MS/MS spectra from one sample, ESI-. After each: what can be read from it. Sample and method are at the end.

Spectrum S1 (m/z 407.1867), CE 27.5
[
* 91.019 / 43
* 92.022 / 2
* 119.050 / 2
* 132.058 / 46 C9H8O-•
* 133.067 / 7 C9H9O-
* 135.009 / 67
* 136.012 / 3
* 145.066 / 2
* 153.020 / 18 C7H5O4-
* 161.025 / 2
* 164.048 / 21 C9H8O3-•
* 201.129 / 42 C14H17O-
* 202.132 / 3
* 245.156 / 4 C16H21O2-
* 253.161 / 2
* 271.171 / 37 C18H23O2-
* 272.173 / 4
* 379.190 / 2
* 407.187 / 100 C25H27O5- precursor
]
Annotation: Ion C25H27O5-, likely [M-H]- of C25H28O5; structure open.
Candidates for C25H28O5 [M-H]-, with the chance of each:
  C=C(C)C(O)Cc1cc(C=CC(=O)c2ccc(O)cc2O)cc(CC=C(C)C)c1O (0.14)
  CC(C)=CCc1cc(C2CC(=O)c3ccc(O)cc3O2)c2c(c1O)OC(C)(C)CC2 (0.12)
  CC(C)=CCCC(C)=CCc1c(C2CC(=O)c3ccc(O)cc3O2)ccc(O)c1O (0.09)
  C=C(C)C(O)Cc1cc(C2CC(=O)c3ccc(O)cc3O2)cc(CC=C(C)C)c1O (0.05)
  other (0.60)

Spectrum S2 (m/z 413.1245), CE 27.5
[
* 109.029 / 2 C6H5O2-
* 175.004 / 3
* 189.056 / 2 C11H9O3-
* 191.071 / 2 C11H11O3-
* 202.998 / 6
* 205.051 / 6 C11H9O4-
* 258.017 / 3
* 283.025 / 2
* 286.013 / 9
* 299.020 / 3
* 300.027 / 3
* 311.020 / 2
* 311.093 / 4 C18H15O5-
* 312.029 / 3
* 315.052 / 2 C16H11O7- (loss of C6H10O)
* 327.051 / 19 C17H11O7- (loss of C5H10O)
* 327.087 / 4 C18H15O6- (loss of C4H6O2)
* 337.072 / 3 C19H13O6- (loss of C3H8O2)
* 343.045 / 2
* 355.045 / 3
* 355.083 / 17 C19H15O7- (loss of C3H6O)
* 369.098 / 2 C20H17O7- (loss of C2H4O)
* 370.106 / 2
* 383.078 / 6 C20H15O8- (loss of C2H6)
* 397.094 / 3 C21H17O8- (loss of CH4)
* 398.101 / 33 C21H18O8-•
* 399.105 / 4
* 413.124 / 100 C22H21O8- precursor
]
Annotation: Ion C22H21O8-, likely [M-H]- of C22H22O8; structure open. Likely class: Flavonoids.

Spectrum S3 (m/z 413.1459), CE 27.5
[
* 59.014 / 8 C2H3O2-
* 71.014 / 3
* 81.035 / 5 C5H5O-
* 83.014 / 2
* 117.035 / 2
* 123.082 / 3
* 125.025 / 9 C6H5O3-
* 125.061 / 5 C7H9O2-
* 165.092 / 25 C10H13O2-
* 209.082 / 100 C11H13O4-
* 210.085 / 7
* 233.082 / 2
* 251.092 / 3
* 293.046 / 14
* 353.125 / 8 C17H21O8- (loss of C2H4O2)
]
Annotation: Ion C19H25O10-, likely [M-H]- of C19H26O10; structure open.

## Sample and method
Study organism: Rhynchosia volubilis
Acquired on: Q Exactive
Dataset: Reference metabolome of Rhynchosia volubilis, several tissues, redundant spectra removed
